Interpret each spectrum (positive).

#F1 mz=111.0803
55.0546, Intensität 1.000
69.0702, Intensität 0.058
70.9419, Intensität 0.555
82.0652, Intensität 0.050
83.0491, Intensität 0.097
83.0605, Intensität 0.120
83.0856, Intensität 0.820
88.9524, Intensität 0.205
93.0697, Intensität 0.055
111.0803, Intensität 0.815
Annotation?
Fragment formulas: 83.0856 C6H11+, 55.0546 C4H7+. Composition C7H11O+; not identified further. Elutes at 1.8 min.

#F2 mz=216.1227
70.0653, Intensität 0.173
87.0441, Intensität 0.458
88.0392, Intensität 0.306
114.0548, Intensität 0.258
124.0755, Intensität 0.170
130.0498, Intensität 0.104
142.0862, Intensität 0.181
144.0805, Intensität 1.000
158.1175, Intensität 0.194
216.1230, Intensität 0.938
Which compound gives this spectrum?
Main product ions: 144.0805 C10H10N+, 88.0392 C3H6NO2+, 87.0441 C4H7O2+. Composition C10H18NO4+; not identified further. Class: Carboxylic acids and derivatives. Elutes at 1.7 min.

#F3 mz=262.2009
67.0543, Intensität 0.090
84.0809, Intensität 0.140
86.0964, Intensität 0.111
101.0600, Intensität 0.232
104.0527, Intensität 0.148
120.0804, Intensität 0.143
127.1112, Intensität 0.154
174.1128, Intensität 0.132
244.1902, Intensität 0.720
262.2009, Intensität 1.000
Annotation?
Fragment formulas: 244.1902 C13H26NO3+, 127.1112 C8H15O+, 101.0600 C5H9O2+. Tentative composition C13H28NO4+. Elutes at 1.9 min.
Candidates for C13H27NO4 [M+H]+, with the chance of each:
  2-ethyl-1-[2-(hydroxymethyl)pentyl]piperidine-3,4,5-triol, CCCC(CO)CN1CC(O)C(O)C(O)C1CC 0.06
  2-heptyl-2-(hydroxymethyl)piperidine-3,4,5-triol, CCCCCCCC1(CO)NCC(O)C(O)C1O 0.04
  CCCCCCCC(O)C1NC(CO)C(O)C1O 0.03
  other 0.87

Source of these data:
Organism or sample type: Mus musculus
Instrument: Q Exactive
Strain: C57BL/6N
Time: post stress
Extract: methanol-water (1:1)
Treatment: BBS (control)
Material: stool
Method: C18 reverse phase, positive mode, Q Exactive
Latitude and longitude as deposited: 42.06 N, 87.67 W
Sleep: sleep deprivation
Dataset: ONR Primary - Stool
